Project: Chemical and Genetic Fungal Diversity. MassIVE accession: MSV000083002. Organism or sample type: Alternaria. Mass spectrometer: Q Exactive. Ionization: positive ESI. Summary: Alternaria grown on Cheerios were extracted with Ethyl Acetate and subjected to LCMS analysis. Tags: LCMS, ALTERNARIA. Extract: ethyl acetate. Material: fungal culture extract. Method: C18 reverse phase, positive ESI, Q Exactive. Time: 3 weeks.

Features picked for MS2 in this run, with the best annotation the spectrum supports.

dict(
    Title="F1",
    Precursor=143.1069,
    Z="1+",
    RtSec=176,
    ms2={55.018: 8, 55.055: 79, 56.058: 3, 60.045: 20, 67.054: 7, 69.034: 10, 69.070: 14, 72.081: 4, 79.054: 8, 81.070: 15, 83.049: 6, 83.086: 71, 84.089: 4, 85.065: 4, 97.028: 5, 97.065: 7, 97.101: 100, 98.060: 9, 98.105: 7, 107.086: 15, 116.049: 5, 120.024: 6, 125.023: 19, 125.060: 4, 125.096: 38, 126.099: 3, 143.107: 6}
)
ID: Likely formula C8H14O2 ([M+H]+, ion C8H15O2+). Confidence 0.73.
Assigned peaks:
  55.018: C3H3O+ loss of C5H12O
  55.055: C4H7+ loss of C4H8O2
  67.054: C5H7+ loss of C3H8O2
  69.034: C4H5O+ loss of C4H10O
  69.070: C5H9+ loss of C3H6O2
  79.054: C6H7+ loss of C2H8O2
  81.070: C6H9+ loss of C2H6O2
  83.049: C5H7O+ loss of C3H8O
  83.086: C6H11+ loss of C2H4O2
  97.065: C6H9O+ loss of C2H6O
  97.101: C7H13+ loss of CH2O2
  107.086: C8H11+ loss of 2 H2O
  125.096: C8H13O+ loss of H2O
  143.107: C8H15O2+ (precursor)

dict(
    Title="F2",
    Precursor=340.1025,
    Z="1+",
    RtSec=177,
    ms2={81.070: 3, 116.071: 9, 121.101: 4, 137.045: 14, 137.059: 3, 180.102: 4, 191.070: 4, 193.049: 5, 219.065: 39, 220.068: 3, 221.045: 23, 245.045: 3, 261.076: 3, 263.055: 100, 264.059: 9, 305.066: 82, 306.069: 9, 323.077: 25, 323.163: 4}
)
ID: Likely formula C15H14O8 ([M+NH4]+, ion C15H18NO8+). Confidence 0.97.
Assigned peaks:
  137.045: C4H9O5+
  193.049: C10H9O4+
  219.065: C12H11O4+
  221.045: C11H9O5+
  263.055: C13H11O6+ loss of C2H7NO2
  305.066: C15H13O7+ loss of H2O + NH3
  323.077: C15H15O8+ loss of NH3

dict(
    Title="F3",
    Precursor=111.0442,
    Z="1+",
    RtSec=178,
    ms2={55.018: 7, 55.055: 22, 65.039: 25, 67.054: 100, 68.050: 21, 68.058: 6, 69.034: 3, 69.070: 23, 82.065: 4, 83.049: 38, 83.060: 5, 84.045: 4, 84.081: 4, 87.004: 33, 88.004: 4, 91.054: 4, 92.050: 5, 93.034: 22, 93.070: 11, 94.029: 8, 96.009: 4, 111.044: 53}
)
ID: Composition C6H7O2+; not identified further. Confidence 1.00.
Assigned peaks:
  55.018: C3H3O+ loss of C3H4O
  55.055: C4H7+ loss of C2O2
  65.039: C5H5+ loss of CH2O2
  67.054: C5H7+ loss of CO2
  83.049: C5H7O+ loss of CO
  93.034: C6H5O+ loss of H2O
  111.044: C6H7O2+ (precursor)

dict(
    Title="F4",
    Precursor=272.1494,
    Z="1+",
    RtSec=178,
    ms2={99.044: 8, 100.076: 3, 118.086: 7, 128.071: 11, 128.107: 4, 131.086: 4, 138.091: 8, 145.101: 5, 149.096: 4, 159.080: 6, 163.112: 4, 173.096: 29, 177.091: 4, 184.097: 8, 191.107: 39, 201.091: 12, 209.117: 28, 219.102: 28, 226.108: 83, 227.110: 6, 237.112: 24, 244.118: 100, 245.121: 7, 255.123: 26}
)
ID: Composition C13H22NO5+; not identified further. Confidence 1.00.
Assigned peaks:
  99.044: C5H7O2+
  131.086: C10H11+
  145.101: C11H13+
  159.080: C11H11O+
  173.096: C12H13O+ loss of CH9NO4
  177.091: C11H13O2+ loss of C2H9NO3
  184.097: C9H14NO3+ loss of C4H8O2
  191.107: C12H15O2+ loss of CH7NO3
  201.091: C13H13O2+ loss of H9NO3
  209.117: C12H17O3+ loss of CH5NO2
  219.102: C13H15O3+ loss of 2 H2O + NH3
  226.108: C11H16NO4+ loss of C2H6O
  237.112: C13H17O4+ loss of H2O + NH3
  244.118: C11H18NO5+ loss of C2H4
  255.123: C13H19O5+ loss of NH3

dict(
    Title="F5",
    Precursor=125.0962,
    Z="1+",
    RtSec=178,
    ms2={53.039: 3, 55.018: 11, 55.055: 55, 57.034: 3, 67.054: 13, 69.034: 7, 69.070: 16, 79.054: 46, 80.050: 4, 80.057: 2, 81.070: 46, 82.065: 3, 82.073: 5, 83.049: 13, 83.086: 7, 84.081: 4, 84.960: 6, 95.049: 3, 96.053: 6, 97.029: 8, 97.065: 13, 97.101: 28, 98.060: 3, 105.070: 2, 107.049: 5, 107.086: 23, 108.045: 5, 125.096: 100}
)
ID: Composition C8H13O+; not identified further. Confidence 1.00. May be an in-source fragment of F1.
Assigned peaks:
  53.039: C4H5+ loss of C4H8O
  55.018: C3H3O+ loss of C5H10
  55.055: C4H7+ loss of C4H6O
  57.034: C3H5O+ loss of C5H8
  67.054: C5H7+ loss of C3H6O
  69.034: C4H5O+ loss of C4H8
  69.070: C5H9+ loss of C3H4O
  79.054: C6H7+ loss of C2H6O
  81.070: C6H9+ loss of C2H4O
  83.049: C5H7O+ loss of C3H6
  83.086: C6H11+ loss of C2H2O
  95.049: C6H7O+ loss of C2H6
  97.065: C6H9O+ loss of C2H4
  97.101: C7H13+ loss of CO
  107.086: C8H11+ loss of H2O
  125.096: C8H13O+ (precursor)

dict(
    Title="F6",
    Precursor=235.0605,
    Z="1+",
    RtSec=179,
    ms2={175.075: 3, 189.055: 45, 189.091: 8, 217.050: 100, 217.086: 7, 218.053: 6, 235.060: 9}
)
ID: Likely formula C12H10O5 ([M+H]+, ion C12H11O5+). Confidence 0.94.
Structure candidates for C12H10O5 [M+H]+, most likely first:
  Cc1cc(=O)c2c(CC(=O)O)cc(O)cc2o1 0.12
  Anhydrobrazilic Acid, COc1ccc2c(=O)c(CC(=O)O)coc2c1 0.08
  6-acetyl-5,7-dihydroxy-2-methylchromen-4-one, CC(=O)c1c(O)cc2oc(C)cc(=O)c2c1O 0.04
  something else 0.76
Assigned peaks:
  189.055: C11H9O3+ loss of CH2O2
  217.050: C12H9O4+ loss of H2O
  235.060: C12H11O5+ (precursor)

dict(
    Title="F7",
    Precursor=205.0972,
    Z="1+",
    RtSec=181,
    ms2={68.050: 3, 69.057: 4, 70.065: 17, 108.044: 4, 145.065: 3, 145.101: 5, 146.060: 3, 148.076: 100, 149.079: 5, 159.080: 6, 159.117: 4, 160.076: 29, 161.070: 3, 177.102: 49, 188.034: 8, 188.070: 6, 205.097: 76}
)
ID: Composition C11H13N2O2+; not identified further. Confidence 1.00.
Assigned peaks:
  70.065: C4H8N+
  148.076: C9H10NO+ loss of C2H3NO
  160.076: C10H10NO+ loss of CH3NO
  177.102: C10H13N2O+ loss of CO
  188.070: C11H10NO2+ loss of NH3
  205.097: C11H13N2O2+ (precursor)

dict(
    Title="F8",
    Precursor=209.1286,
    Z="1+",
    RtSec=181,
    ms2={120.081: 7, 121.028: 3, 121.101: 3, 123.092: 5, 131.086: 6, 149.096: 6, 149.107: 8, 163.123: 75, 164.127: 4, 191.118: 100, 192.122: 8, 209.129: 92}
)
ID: Composition C11H17N2O2+; not identified further. Confidence 0.99.
Assigned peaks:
  120.081: C8H10N+ loss of C3H7NO2
  123.092: C7H11N2+ loss of C4H6O2
  131.086: C10H11+ loss of CH6N2O2
  149.096: C10H13O+ loss of CH4N2O
  149.107: C9H13N2+ loss of C2H4O2
  163.123: C10H15N2+ loss of CH2O2
  191.118: C11H15N2O+ loss of H2O
  209.129: C11H17N2O2+ (precursor)

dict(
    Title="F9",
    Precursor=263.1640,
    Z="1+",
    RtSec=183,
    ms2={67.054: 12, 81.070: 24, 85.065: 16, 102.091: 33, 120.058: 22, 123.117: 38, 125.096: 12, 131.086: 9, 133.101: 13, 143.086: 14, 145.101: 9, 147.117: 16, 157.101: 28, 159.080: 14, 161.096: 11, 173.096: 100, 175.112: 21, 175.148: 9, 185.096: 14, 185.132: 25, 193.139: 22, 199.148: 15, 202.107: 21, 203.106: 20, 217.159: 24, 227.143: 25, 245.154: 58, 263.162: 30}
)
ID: Composition C16H23O3+; not identified further. Confidence 1.00.
Assigned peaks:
  67.054: C5H7+
  81.070: C6H9+
  85.065: C5H9O+
  120.058: C8H8O+•
  123.117: C9H15+
  125.096: C8H13O+
  131.086: C10H11+
  143.086: C11H11+
  145.101: C11H13+
  147.117: C11H15+
  157.101: C12H13+
  159.080: C11H11O+
  161.096: C11H13O+
  173.096: C12H13O+ loss of C4H10O2
  175.112: C12H15O+ loss of C4H8O2
  175.148: C13H19+ loss of C3H4O3
  185.096: C13H13O+ loss of C3H10O2
  185.132: C14H17+ loss of C2H6O3
  199.148: C15H19+ loss of CH2O2 + H2O
  203.106: C13H15O2+ loss of C3H8O
  217.159: C15H21O+ loss of CH2O2
  227.143: C16H19O+ loss of 2 H2O
  245.154: C16H21O2+ loss of H2O
  263.162: C16H23O3+ (precursor)

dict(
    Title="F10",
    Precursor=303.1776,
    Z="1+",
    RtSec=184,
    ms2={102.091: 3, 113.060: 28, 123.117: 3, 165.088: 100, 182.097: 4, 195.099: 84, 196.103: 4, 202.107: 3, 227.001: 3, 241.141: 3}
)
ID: Composition C11H23N6O4+; not identified further. Confidence 0.90.
Assigned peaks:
  113.060: C6H9O2+
  165.088: C6H9N6+

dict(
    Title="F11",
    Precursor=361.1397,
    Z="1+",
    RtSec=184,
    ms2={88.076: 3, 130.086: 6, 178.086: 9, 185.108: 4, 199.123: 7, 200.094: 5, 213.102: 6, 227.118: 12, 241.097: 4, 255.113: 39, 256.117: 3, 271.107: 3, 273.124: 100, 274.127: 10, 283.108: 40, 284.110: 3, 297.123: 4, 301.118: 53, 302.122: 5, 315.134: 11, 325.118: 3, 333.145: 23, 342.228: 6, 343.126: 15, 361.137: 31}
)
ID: Likely formula C18H20N2O6 ([M+H]+, ion C18H21N2O6+). Confidence 0.97.
Structure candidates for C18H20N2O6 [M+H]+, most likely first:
  CC1=C(CCC(=O)O)C(=Cc2[nH]c(C=O)c(C)c2CCC(=O)O)NC1=O (in silico) 0.09
  Cc1c(-c2[nH]c(C=O)c(CCC(=O)O)c2C)[nH]c(C=O)c1CCC(=O)O (in silico) 0.03
  Cc1c(C=O)[nH]c(-c2[nH]c(C=O)c(C)c2CCC(=O)O)c1CCC(=O)O (in silico) 0.03
  something else 0.85
Assigned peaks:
  130.086: C6H12NO2+
  178.086: C10H12NO2+
  185.108: C12H13N2+
  199.123: C13H15N2+
  213.102: C13H13N2O+
  227.118: C14H15N2O+
  241.097: C14H13N2O2+
  255.113: C15H15N2O2+
  273.124: C15H17N2O3+ loss of C3H4O3
  283.108: C16H15N2O3+ loss of C2H6O3
  301.118: C16H17N2O4+ loss of C2H4O2
  315.134: C17H19N2O4+ loss of CH2O2
  333.145: C17H21N2O5+ loss of CO
  361.137: C18H21N2O6+ (precursor)

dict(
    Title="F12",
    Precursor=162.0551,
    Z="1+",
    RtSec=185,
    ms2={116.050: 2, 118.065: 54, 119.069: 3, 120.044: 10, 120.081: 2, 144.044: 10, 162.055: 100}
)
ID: Composition C9H8NO2+; not identified further. Confidence 1.00.
Structure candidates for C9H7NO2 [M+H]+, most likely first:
  Indole-3-carboxylic acid, O=C(O)c1c[nH]c2ccccc12 0.30
  something else 0.70
Assigned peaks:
  118.065: C8H8N+ loss of CO2
  120.044: C7H6NO+ loss of C2H2O
  144.044: C9H6NO+ loss of H2O
  162.055: C9H8NO2+ (precursor)

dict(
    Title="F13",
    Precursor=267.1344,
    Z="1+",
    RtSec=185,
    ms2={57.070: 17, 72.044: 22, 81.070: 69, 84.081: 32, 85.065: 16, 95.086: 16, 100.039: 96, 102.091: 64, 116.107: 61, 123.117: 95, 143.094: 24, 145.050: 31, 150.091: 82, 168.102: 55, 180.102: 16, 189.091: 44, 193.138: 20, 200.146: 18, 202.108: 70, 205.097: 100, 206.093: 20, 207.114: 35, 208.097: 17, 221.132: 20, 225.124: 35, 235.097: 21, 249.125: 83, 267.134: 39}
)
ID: Ion formula probably C13H19N2O4+. Confidence 0.60.
Structure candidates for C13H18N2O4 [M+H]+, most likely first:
  COc1cc(OC)nc(C2CCCCC2C(=O)O)n1 0.48
  something else 0.52
Assigned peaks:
  57.070: C4H9+
  72.044: C3H6NO+
  81.070: C6H9+
  84.081: C5H10N+
  85.065: C5H9O+
  95.086: C7H11+
  100.039: C4H6NO2+
  102.091: C5H12NO+
  116.107: C6H14NO+
  123.117: C9H15+
  145.050: C6H9O4+
  150.091: C9H12NO+
  168.102: C9H14NO2+ loss of C4H5NO2
  180.102: C10H14NO2+ loss of C3H5NO2
  189.091: C12H13O2+ loss of CH6N2O2
  202.108: C9H16NO4+ loss of C4H3N
  205.097: C11H13N2O2+ loss of C2H6O2
  206.093: C12H14O3+•
  208.097: C11H14NO3+ loss of C2H5NO
  225.124: C11H17N2O3+ loss of C2H2O
  267.134: C13H19N2O4+ (precursor)

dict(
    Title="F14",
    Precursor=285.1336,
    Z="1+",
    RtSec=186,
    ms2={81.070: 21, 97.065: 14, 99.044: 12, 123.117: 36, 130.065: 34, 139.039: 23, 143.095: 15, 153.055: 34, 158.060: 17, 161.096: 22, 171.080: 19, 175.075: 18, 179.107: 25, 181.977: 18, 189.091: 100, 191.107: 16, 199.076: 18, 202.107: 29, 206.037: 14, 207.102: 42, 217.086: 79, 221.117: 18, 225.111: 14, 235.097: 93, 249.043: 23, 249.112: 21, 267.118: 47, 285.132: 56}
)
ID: Likely formula C14H20O6 ([M+H]+, ion C14H21O6+). Confidence 0.95.
Assigned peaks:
  81.070: C6H9+
  97.065: C6H9O+
  99.044: C5H7O2+
  123.117: C9H15+
  139.039: C7H7O3+
  153.055: C8H9O3+
  161.096: C11H13O+
  171.080: C12H11O+
  175.075: C11H11O2+
  179.107: C11H15O2+
  189.091: C12H13O2+ loss of C2H8O4
  191.107: C12H15O2+ loss of C2H6O4
  199.076: C13H11O2+ loss of CH10O4
  207.102: C12H15O3+ loss of C2H6O3
  217.086: C13H13O3+ loss of CH8O3
  221.117: C13H17O3+ loss of CH2O2 + H2O
  235.097: C13H15O4+ loss of CH6O2
  249.112: C14H17O4+ loss of 2 H2O
  285.132: C14H21O6+ (precursor)

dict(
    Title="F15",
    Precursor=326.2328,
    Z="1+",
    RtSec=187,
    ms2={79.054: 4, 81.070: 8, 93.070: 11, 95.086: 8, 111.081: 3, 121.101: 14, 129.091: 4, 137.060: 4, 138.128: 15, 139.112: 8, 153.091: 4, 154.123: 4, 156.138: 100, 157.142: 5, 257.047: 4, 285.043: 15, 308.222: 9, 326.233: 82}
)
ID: Likely formula C18H31NO4 ([M+H]+, ion C18H32NO4+). Confidence 0.84.
Assigned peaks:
  81.070: C6H9+
  93.070: C7H9+
  95.086: C7H11+
  137.060: C8H9O2+
  138.128: C9H16N+
  139.112: C9H15O+
  156.138: C9H18NO+
  308.222: C18H30NO3+ loss of H2O
  326.233: C18H32NO4+ (precursor)

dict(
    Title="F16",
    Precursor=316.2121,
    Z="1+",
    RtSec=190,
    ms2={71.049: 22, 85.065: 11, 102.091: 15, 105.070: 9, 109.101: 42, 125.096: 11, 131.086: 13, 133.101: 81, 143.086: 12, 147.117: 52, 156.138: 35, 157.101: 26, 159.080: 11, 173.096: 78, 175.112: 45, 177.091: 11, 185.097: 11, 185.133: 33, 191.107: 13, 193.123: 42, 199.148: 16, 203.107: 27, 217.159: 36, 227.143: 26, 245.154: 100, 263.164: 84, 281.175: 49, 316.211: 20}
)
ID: Composition C16H30NO5+; not identified further. Confidence 0.98.
Assigned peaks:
  71.049: C4H7O+
  85.065: C5H9O+
  105.070: C8H9+
  109.101: C8H13+
  125.096: C8H13O+
  131.086: C10H11+
  143.086: C11H11+
  147.117: C11H15+
  156.138: C9H18NO+
  157.101: C12H13+
  159.080: C11H11O+
  173.096: C12H13O+
  185.097: C13H13O+
  185.133: C14H17+
  199.148: C15H19+
  203.107: C13H15O2+
  217.159: C15H21O+ loss of CH9NO4
  227.143: C16H19O+ loss of H11NO4
  245.154: C16H21O2+ loss of H9NO3
  263.164: C16H23O3+ loss of 2 H2O + NH3
  281.175: C16H25O4+ loss of H2O + NH3
  316.211: C16H30NO5+ (precursor)

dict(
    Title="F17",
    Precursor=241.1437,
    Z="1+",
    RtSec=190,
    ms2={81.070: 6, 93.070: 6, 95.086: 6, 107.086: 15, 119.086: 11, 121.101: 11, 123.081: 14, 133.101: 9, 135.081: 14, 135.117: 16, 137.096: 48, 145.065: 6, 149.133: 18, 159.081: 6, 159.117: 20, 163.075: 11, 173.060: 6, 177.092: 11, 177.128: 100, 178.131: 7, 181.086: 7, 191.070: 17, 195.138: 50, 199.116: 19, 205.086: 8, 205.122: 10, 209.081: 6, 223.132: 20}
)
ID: Likely formula C13H20O4 ([M+H]+, ion C13H21O4+). Confidence 0.96.
Assigned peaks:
  81.070: C6H9+
  93.070: C7H9+
  95.086: C7H11+
  107.086: C8H11+
  119.086: C9H11+
  123.081: C8H11O+
  135.081: C9H11O+
  135.117: C10H15+
  137.096: C9H13O+
  145.065: C10H9O+ loss of C3H12O3
  149.133: C11H17+ loss of C2H4O4
  159.081: C11H11O+ loss of C2H10O3
  159.117: C12H15+ loss of CH6O4
  163.075: C10H11O2+ loss of C3H10O2
  177.128: C12H17O+ loss of CH2O2 + H2O
  181.086: C10H13O3+ loss of C3H8O
  195.138: C12H19O2+ loss of CH2O2
  205.122: C13H17O2+ loss of 2 H2O

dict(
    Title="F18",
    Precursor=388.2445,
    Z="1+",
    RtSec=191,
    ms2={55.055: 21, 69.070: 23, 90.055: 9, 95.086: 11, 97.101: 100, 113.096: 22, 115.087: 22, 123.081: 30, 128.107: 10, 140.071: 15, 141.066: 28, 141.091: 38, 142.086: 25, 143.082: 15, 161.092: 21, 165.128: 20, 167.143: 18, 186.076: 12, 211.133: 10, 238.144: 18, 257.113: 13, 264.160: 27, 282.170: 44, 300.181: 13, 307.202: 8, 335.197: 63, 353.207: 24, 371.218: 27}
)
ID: Likely formula C18H30N2O6 ([M+NH4]+, ion C18H34N3O6+). Confidence 0.80.
Assigned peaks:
  55.055: C4H7+
  69.070: C5H9+
  90.055: C3H8NO2+
  95.086: C7H11+
  97.101: C7H13+
  113.096: C7H13O+
  115.087: C5H11N2O+
  123.081: C8H11O+
  128.107: C7H14NO+
  140.071: C7H10NO2+
  141.066: C6H9N2O2+
  141.091: C8H13O2+
  142.086: C7H12NO2+
  143.082: C6H11N2O2+
  161.092: C6H13N2O3+
  165.128: C11H17O+
  167.143: C11H19O+
  186.076: C8H12NO4+
  211.133: C12H19O3+
  238.144: C13H20NO3+
  257.113: C11H17N2O5+
  264.160: C15H22NO3+
  282.170: C15H24NO4+
  300.181: C15H26NO5+ loss of C3H8N2O
  307.202: C17H27N2O3+ loss of CH7NO3
  335.197: C18H27N2O4+ loss of 2 H2O + NH3
  353.207: C18H29N2O5+ loss of H2O + NH3
  371.218: C18H31N2O6+ loss of NH3

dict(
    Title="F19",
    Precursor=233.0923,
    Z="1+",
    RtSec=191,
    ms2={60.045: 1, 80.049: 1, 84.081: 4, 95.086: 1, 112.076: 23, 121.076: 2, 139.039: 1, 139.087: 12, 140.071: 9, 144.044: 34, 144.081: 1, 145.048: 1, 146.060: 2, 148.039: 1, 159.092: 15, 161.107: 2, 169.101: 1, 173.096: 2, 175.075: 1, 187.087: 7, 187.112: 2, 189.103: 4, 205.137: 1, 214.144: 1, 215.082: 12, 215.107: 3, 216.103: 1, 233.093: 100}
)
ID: Likely formula C12H12N2O3 ([M+H]+, ion C12H13N2O3+). Confidence 0.94.
Assigned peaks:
  80.049: C5H6N+
  112.076: C6H10NO+
  121.076: C7H9N2+
  140.071: C7H10NO2+ loss of C5H3NO
  144.044: C9H6NO+ loss of C3H7NO2
  146.060: C9H8NO+ loss of C3H5NO2
  159.092: C10H11N2+ loss of C2H2O3
  161.107: C10H13N2+ loss of C2O3
  187.087: C11H11N2O+ loss of CH2O2
  189.103: C11H13N2O+ loss of CO2
  215.082: C12H11N2O2+ loss of H2O
  233.093: C12H13N2O3+ (precursor)

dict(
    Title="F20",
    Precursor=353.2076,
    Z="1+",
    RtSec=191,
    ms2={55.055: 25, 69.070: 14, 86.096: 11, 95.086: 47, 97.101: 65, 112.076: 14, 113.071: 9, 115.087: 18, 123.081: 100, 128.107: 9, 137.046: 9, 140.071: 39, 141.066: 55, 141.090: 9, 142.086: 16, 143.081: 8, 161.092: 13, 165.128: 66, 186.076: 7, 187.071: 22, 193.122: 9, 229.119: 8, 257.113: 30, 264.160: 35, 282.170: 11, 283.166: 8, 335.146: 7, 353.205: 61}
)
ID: Composition C18H29N2O5+; not identified further. Confidence 0.93.
Assigned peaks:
  55.055: C4H7+
  69.070: C5H9+
  86.096: C5H12N+
  95.086: C7H11+
  97.101: C7H13+
  112.076: C6H10NO+
  113.071: C5H9N2O+
  115.087: C5H11N2O+
  123.081: C8H11O+
  128.107: C7H14NO+
  140.071: C7H10NO2+
  141.066: C6H9N2O2+
  141.090: C8H13O2+
  142.086: C7H12NO2+
  143.081: C6H11N2O2+
  161.092: C6H13N2O3+
  165.128: C11H17O+
  186.076: C8H12NO4+
  187.071: C7H11N2O4+
  193.122: C12H17O2+
  229.119: C10H17N2O4+
  257.113: C11H17N2O5+ loss of C7H12
  264.160: C15H22NO3+ loss of C3H7NO2
  282.170: C15H24NO4+ loss of C3H5NO
  283.166: C14H23N2O4+ loss of C4H6O
  353.205: C18H29N2O5+ (precursor)

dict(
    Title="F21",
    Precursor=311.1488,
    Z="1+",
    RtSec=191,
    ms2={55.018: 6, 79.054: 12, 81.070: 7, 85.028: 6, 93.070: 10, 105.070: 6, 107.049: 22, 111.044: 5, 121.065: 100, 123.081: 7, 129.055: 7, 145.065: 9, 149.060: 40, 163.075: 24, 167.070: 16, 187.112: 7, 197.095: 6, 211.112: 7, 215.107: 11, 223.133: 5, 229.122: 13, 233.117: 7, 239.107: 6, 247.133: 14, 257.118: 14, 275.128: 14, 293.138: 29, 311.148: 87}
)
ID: Likely formula C16H22O6 ([M+H]+, ion C16H23O6+). Confidence 0.94.
Structure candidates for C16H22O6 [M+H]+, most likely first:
  tetranor-PGJM, O=C(O)CCCCC(=O)CCC1C(=O)C=CC1CCC(=O)O 0.07
  tetranor-PGDM lactone, O=C(O)CCCCC(=O)CCC1C(=O)CC2OC(=O)CCC21 0.06
  O=C(O)CCCCC(=O)CCC1C=CC(=O)C1CCC(=O)O 0.05
  something else 0.82
Assigned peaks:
  55.018: C3H3O+
  79.054: C6H7+
  81.070: C6H9+
  85.028: C4H5O2+
  93.070: C7H9+
  105.070: C8H9+
  107.049: C7H7O+
  111.044: C6H7O2+
  121.065: C8H9O+
  123.081: C8H11O+
  129.055: C6H9O3+
  145.065: C10H9O+
  149.060: C9H9O2+
  163.075: C10H11O2+
  167.070: C9H11O3+
  187.112: C13H15O+
  197.095: C14H13O+
  211.112: C15H15O+
  215.107: C14H15O2+ loss of C2H8O4
  223.133: C13H19O3+ loss of C3H4O3
  229.122: C15H17O2+ loss of CH6O4
  233.117: C14H17O3+ loss of C2H6O3
  239.107: C16H15O2+ loss of H8O4
  247.133: C15H19O3+ loss of CH2O2 + H2O
  257.118: C16H17O3+ loss of 3 H2O
  275.128: C16H19O4+ loss of 2 H2O
  293.138: C16H21O5+ loss of H2O
  311.148: C16H23O6+ (precursor)

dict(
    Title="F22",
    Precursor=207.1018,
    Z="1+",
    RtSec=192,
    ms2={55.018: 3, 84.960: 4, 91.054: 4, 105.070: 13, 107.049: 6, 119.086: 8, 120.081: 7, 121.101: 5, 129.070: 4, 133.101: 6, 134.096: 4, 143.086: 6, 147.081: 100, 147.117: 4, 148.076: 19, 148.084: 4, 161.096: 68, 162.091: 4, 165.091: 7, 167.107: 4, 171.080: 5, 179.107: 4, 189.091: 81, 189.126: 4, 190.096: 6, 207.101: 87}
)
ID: Composition C12H15O3+; not identified further. Confidence 1.00.
Assigned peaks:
  105.070: C8H9+
  107.049: C7H7O+
  119.086: C9H11+ loss of C3H4O3
  129.070: C10H9+ loss of C2H6O3
  143.086: C11H11+ loss of CH2O2 + H2O
  147.081: C10H11O+ loss of C2H4O2
  161.096: C11H13O+ loss of CH2O2
  165.091: C10H13O2+ loss of C2H2O
  171.080: C12H11O+ loss of 2 H2O
  179.107: C11H15O2+ loss of CO
  189.091: C12H13O2+ loss of H2O
  207.101: C12H15O3+ (precursor)
